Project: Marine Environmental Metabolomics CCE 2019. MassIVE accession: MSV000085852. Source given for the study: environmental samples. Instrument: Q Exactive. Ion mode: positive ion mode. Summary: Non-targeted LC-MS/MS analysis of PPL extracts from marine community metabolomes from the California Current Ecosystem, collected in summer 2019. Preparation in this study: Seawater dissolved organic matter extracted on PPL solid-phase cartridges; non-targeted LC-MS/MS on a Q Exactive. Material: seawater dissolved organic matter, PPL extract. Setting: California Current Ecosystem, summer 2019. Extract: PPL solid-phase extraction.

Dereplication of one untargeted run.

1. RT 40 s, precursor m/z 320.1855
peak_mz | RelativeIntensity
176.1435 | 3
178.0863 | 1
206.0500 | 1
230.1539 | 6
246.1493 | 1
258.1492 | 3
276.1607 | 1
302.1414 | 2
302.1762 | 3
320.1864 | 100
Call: Tentative composition C18H26NO4+. (p = 0.85).
Assigned peaks: 176.1435 C12H18N+ (loss of C6H8O4) | 178.0863 C10H12NO2+ (loss of C8H14O2) | 230.1539 C15H20NO+ (loss of C3H6O3) | 246.1493 C15H20NO2+ (loss of C3H6O2) | 258.1492 C16H20NO2+ (loss of C2H6O2) | 276.1607 C16H22NO3+ (loss of C2H4O) | 302.1762 C18H24NO3+ (loss of H2O) | 320.1864 C18H26NO4+ precursor

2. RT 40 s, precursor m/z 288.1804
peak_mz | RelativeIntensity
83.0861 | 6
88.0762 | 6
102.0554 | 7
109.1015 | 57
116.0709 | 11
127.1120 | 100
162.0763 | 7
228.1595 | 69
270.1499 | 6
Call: Composition C14H26NO5+; not identified further. Likely class: Carboxylic acids and derivatives. (p = 1.00).
Assigned peaks: 83.0861 C6H11+ | 88.0762 C4H10NO+ | 102.0554 C4H8NO2+ (loss of C10H18O3) | 109.1015 C8H13+ (loss of C6H13NO5) | 116.0709 C5H10NO2+ (loss of C9H16O3) | 127.1120 C8H15O+ (loss of C6H11NO4) | 162.0763 C6H12NO4+ (loss of C8H14O) | 228.1595 C12H22NO3+ (loss of C2H4O2)

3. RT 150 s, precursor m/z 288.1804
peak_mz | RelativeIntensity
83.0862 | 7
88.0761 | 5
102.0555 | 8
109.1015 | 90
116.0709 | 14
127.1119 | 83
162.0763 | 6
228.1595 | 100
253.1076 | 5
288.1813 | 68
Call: Composition C14H26NO5+; not identified further. Likely class: Carboxylic acids and derivatives. (p = 1.00).
Assigned peaks: 83.0862 C6H11+ | 88.0761 C4H10NO+ | 102.0555 C4H8NO2+ (loss of C10H18O3) | 109.1015 C8H13+ (loss of C6H13NO5) | 116.0709 C5H10NO2+ (loss of C9H16O3) | 127.1119 C8H15O+ (loss of C6H11NO4) | 162.0763 C6H12NO4+ (loss of C8H14O) | 228.1595 C12H22NO3+ (loss of C2H4O2) | 288.1813 C14H26NO5+ precursor

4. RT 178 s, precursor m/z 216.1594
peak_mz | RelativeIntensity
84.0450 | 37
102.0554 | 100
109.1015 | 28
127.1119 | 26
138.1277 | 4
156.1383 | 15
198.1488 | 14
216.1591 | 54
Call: Likely formula C11H21NO3 ([M+H]+, ion C11H22NO3+). (p = 0.94).
Assigned peaks: 84.0450 C4H6NO+ (loss of C7H16O2) | 102.0554 C4H8NO2+ (loss of C7H14O) | 109.1015 C8H13+ (loss of C3H9NO3) | 127.1119 C8H15O+ (loss of C3H7NO2) | 138.1277 C9H16N+ (loss of C2H6O3) | 156.1383 C9H18NO+ (loss of C2H4O2) | 198.1488 C11H20NO2+ (loss of H2O) | 216.1591 C11H22NO3+ precursor

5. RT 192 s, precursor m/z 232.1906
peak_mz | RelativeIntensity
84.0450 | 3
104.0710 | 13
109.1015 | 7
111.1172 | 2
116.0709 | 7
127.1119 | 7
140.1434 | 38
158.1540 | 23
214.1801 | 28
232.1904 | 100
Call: Likely formula C12H25NO3 ([M+H]+, ion C12H26NO3+). Likely class: Carboxylic acids and derivatives. (p = 0.97).
Assigned peaks: 84.0450 C4H6NO+ (loss of C8H20O2) | 104.0710 C4H10NO2+ (loss of C8H16O) | 109.1015 C8H13+ (loss of C4H13NO3) | 111.1172 C8H15+ (loss of C4H11NO3) | 116.0709 C5H10NO2+ (loss of C7H16O) | 127.1119 C8H15O+ (loss of C4H11NO2) | 140.1434 C9H18N+ (loss of C3H8O3) | 158.1540 C9H20NO+ (loss of C3H6O2) | 214.1801 C12H24NO2+ (loss of H2O) | 232.1904 C12H26NO3+ precursor

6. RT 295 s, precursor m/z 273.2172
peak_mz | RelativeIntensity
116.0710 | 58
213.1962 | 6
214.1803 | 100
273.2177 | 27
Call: Likely formula C14H28N2O3 ([M+H]+, ion C14H29N2O3+). (p = 0.92).
Assigned peaks: 116.0710 C5H10NO2+ (loss of C9H19NO) | 213.1962 C12H25N2O+ (loss of C2H4O2) | 214.1803 C12H24NO2+ (loss of C2H5NO) | 273.2177 C14H29N2O3+ precursor

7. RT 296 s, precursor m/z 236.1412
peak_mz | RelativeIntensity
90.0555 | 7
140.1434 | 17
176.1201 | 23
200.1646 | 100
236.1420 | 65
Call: Likely formula C11H22ClNO2 ([M+H]+, ion C11H23ClNO2+). (p = 0.96).
Assigned peaks: 90.0555 C3H8NO2+ (loss of C8H15Cl) | 140.1434 C9H18N+ (loss of C2H5ClO2) | 176.1201 C9H19ClN+ (loss of C2H4O2) | 200.1646 C11H22NO2+ (loss of HCl) | 236.1420 C11H23ClNO2+ precursor

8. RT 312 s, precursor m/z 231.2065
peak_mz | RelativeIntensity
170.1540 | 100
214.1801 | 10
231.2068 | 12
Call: Likely formula C12H26N2O2 ([M+H]+, ion C12H27N2O2+). (p = 0.99).
Assigned peaks: 170.1540 C10H20NO+ (loss of C2H7NO) | 214.1801 C12H24NO2+ (loss of NH3) | 231.2068 C12H27N2O2+ precursor
Structure candidates for C12H26N2O2 [M+H]+, most likely first: N-[2-(2-hydroxyethylamino)ethyl]octanamide, CCCCCCCC(=O)NCCNCCO: 15% | none of these: 85%

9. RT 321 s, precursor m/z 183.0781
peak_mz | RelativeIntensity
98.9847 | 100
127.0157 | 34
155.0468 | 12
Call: Best structure, with high confidence: Triethyl phosphate, CCOP(=O)(OCC)OCC (C6H15O4P, [M+H]+). Likely class: Organic phosphoric acids and derivatives. (p = 0.98).
Assigned peaks: 98.9847 H4O4P+ (loss of C6H12) | 127.0157 C2H8O4P+ (loss of C4H8) | 155.0468 C4H12O4P+ (loss of C2H4)
Structure candidates for C6H15O4P [M+H]+, most likely first: Triethyl phosphate, CCOP(=O)(OCC)OCC: 98% | none of these: 2%

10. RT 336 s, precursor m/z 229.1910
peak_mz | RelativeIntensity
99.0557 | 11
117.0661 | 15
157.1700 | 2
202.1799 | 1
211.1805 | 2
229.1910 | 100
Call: Likely formula C12H24N2O2 ([M+H]+, ion C12H25N2O2+). (p = 0.78).
Assigned peaks: 99.0557 C4H7N2O+ (loss of C8H18O) | 117.0661 C4H9N2O2+ (loss of C8H16) | 157.1700 C9H21N2+ (loss of C3H4O2) | 202.1799 C11H24NO2+ (loss of HCN) | 211.1805 C12H23N2O+ (loss of H2O) | 229.1910 C12H25N2O2+ precursor

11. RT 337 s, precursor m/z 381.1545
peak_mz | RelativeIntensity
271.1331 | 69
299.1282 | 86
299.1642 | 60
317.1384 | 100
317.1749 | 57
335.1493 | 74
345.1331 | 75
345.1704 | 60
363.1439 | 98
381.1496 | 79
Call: No annotation.

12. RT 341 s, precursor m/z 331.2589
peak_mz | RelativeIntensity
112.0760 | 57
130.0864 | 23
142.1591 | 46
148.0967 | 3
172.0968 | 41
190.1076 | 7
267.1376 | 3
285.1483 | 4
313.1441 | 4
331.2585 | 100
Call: Tentative composition C17H35N2O4+. (p = 0.54).
Assigned peaks: 112.0760 C6H10NO+ | 130.0864 C6H12NO2+ | 142.1591 C9H20N+ (loss of C8H15NO4) | 148.0967 C6H14NO3+ (loss of C11H21NO) | 172.0968 C8H14NO3+ (loss of C9H21NO) | 190.1076 C8H16NO4+ (loss of C9H19N) | 331.2585 C17H35N2O4+ precursor
